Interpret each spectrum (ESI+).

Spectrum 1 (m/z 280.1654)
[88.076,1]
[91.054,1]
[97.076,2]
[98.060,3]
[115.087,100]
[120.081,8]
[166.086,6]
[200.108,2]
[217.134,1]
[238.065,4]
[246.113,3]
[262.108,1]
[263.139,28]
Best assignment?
C14H22N3O3+; most likely C14H21N3O3 as [M+H]+. No structure assigned. Class: Carboxylic acids and derivatives. RT 67 s.
Peak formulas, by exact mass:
  115.087 C5H11N2O+
  120.081 C8H10N+
  166.086 C9H12NO2+
  263.139 C14H19N2O3+ (loss of NH3)
Ranked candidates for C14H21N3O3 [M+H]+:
  2-[[(2R)-2,5-diaminopentanoyl]amino]-3-phenylpropanoic acid, NCCCC(N)C(=O)NC(Cc1ccccc1)C(=O)O (in silico): 0.13
  something else: 0.87

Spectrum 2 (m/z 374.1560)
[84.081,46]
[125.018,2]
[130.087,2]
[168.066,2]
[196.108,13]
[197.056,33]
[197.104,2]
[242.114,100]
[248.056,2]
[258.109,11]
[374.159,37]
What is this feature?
C15H24N3O8+; most likely C15H23N3O8 as [M+H]+. No structure assigned. RT 53 s.
Peak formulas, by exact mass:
  84.081 C5H10N+
  196.108 C9H14N3O2+
  197.056 C8H9N2O4+
  242.114 C10H16N3O4+
  258.109 C10H16N3O5+
  374.159 C15H24N3O8+ precursor
Ranked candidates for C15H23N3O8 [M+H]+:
  CN(C)C(CCn1c(=O)ccn(C2OC(CO)C(O)C2O)c1=O)C(=O)O (in silico): 0.18
  something else: 0.82

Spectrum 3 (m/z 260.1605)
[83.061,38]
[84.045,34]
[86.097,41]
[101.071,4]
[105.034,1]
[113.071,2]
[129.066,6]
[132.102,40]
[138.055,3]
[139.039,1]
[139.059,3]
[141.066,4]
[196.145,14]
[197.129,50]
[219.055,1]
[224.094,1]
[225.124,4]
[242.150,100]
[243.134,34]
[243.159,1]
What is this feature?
C11H22N3O4+; most likely C11H21N3O4 as [M+H]+. No structure assigned. Class: Carboxylic acids and derivatives. RT 108 s.
Peak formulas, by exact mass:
  83.061 C4H7N2+
  84.045 C4H6NO+
  86.097 C5H12N+
  101.071 C4H9N2O+
  129.066 C5H9N2O2+
  132.102 C6H14NO2+
  196.145 C10H18N3O+ (loss of CH2O2 + H2O)
  197.129 C10H17N2O2+ (loss of CH5NO2)
  242.150 C11H20N3O3+ (loss of H2O)
  243.134 C11H19N2O4+ (loss of NH3)
Ranked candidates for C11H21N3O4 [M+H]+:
  Gln-Ile, CCC(C)C(NC(=O)C(N)CCC(N)=O)C(=O)O: 0.10
  Gln-Leu, CC(C)CC(NC(=O)C(N)CCC(N)=O)C(=O)O: 0.06
  something else: 0.84

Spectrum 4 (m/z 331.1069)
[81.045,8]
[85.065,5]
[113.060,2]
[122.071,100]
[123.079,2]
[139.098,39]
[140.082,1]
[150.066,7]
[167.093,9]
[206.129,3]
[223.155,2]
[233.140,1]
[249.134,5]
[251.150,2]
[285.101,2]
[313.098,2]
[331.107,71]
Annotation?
C12H19N4O5S+; most likely C12H18N4O5S as [M+H]+. No structure assigned. RT 54 s.
Peak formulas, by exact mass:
  81.045 C4H5N2+
  85.065 C5H9O+
  122.071 C6H8N3+
  139.098 C6H11N4+
  150.066 C7H8N3O+
  167.093 C7H11N4O+
  249.134 C12H17N4O2+ (loss of H2O3S)
  331.107 C12H19N4O5S+ precursor
Ranked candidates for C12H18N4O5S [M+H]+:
  CC(=C(CCO)S(=O)(=O)O)N(C=O)Cc1cnc(C)nc1N: 0.34
  something else: 0.66

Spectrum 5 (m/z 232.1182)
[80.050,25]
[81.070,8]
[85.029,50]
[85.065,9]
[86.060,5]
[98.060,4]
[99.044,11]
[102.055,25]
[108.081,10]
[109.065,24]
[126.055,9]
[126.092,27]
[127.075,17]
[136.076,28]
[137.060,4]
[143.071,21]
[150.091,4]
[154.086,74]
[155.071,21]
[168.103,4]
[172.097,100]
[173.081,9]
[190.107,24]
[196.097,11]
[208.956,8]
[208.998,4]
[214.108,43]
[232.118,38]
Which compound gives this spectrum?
C10H18NO5+; most likely C10H17NO5 as [M+H]+. No structure assigned. RT 97 s.
Peak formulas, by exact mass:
  80.050 C5H6N+
  81.070 C6H9+
  85.029 C4H5O2+
  85.065 C5H9O+
  86.060 C4H8NO+
  98.060 C5H8NO+
  99.044 C5H7O2+
  102.055 C4H8NO2+
  108.081 C7H10N+
  109.065 C7H9O+
  126.055 C6H8NO2+
  126.092 C7H12NO+
  127.075 C7H11O2+
  136.076 C8H10NO+ (loss of C2H8O4)
  137.060 C8H9O2+ (loss of C2H9NO3)
  143.071 C7H11O3+ (loss of C3H7NO2)
  154.086 C8H12NO2+ (loss of C2H6O3)
  155.071 C8H11O3+ (loss of C2H7NO2)
  168.103 C9H14NO2+ (loss of CH2O2 + H2O)
  172.097 C8H14NO3+ (loss of C2H4O2)
  173.081 C8H13O4+ (loss of C2H5NO)
  190.107 C8H16NO4+ (loss of C2H2O)
  196.097 C10H14NO3+ (loss of 2 H2O)
  214.108 C10H16NO4+ (loss of H2O)
  232.118 C10H18NO5+ precursor

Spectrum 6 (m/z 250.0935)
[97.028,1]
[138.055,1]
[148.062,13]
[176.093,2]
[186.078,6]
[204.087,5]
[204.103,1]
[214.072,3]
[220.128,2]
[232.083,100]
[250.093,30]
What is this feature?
C10H12N5O3+; most likely C10H11N5O3 as [M+H]+. No structure assigned. RT 56 s.
Peak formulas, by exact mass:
  148.062 C6H6N5+
  186.078 C9H8N5+ (loss of CH2O2 + H2O)
  232.083 C10H10N5O2+ (loss of H2O)
  250.093 C10H12N5O3+ precursor
Ranked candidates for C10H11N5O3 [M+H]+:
  O=C(O)C(=CCNc1ncnc2nc[nH]c12)CO (in silico): 0.08
  8,5'-Cyclo-2'-deoxyadenosine, Nc1ncnc2c1nc1n2C2CC(O)C(O2)C1O: 0.06
  something else: 0.86

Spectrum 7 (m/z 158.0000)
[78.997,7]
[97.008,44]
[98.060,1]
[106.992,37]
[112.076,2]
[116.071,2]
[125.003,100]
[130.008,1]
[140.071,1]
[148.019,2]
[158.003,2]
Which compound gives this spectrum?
Not annotated. RT 64 s.

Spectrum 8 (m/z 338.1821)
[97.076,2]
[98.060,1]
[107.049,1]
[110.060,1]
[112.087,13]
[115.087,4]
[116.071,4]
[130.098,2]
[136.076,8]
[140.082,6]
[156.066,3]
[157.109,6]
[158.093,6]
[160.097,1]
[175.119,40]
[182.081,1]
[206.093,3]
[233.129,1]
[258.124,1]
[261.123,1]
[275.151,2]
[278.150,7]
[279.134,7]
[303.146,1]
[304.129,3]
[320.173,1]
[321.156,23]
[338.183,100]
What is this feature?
C15H24N5O4+; most likely C15H23N5O4 as [M+H]+. No structure assigned. Class: Carboxylic acids and derivatives. RT 52 s.
Peak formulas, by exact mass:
  97.076 C5H9N2+
  112.087 C5H10N3+
  115.087 C5H11N2O+
  116.071 C5H10NO2+
  130.098 C5H12N3O+
  136.076 C8H10NO+
  140.082 C6H10N3O+
  156.066 C7H10NO3+
  157.109 C6H13N4O+
  158.093 C6H12N3O2+
  175.119 C6H15N4O2+
  206.093 C10H12N3O2+
  275.151 C14H19N4O2+ (loss of CH5NO2)
  278.150 C14H20N3O3+ (loss of CH4N2O)
  279.134 C14H19N2O4+ (loss of CH5N3)
  321.156 C15H21N4O4+ (loss of NH3)
  338.183 C15H24N5O4+ precursor
Ranked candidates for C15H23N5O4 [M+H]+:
  Arginyltyrosine, N=C(N)NCCCC(N)C(=O)NC(Cc1ccc(O)cc1)C(=O)O: 0.44
  Kyotorphin, N=C(N)NCCCC(NC(=O)C(N)Cc1ccc(O)cc1)C(=O)O: 0.25
  something else: 0.31

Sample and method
Sample origin: Pseudo-nitzschia galaxiae
MS platform: Q-Exactive
Extract: filtered (DOM)
Material: culture dissolved organic matter
Dataset: Pseudonitzschia Metabolomes
Tags: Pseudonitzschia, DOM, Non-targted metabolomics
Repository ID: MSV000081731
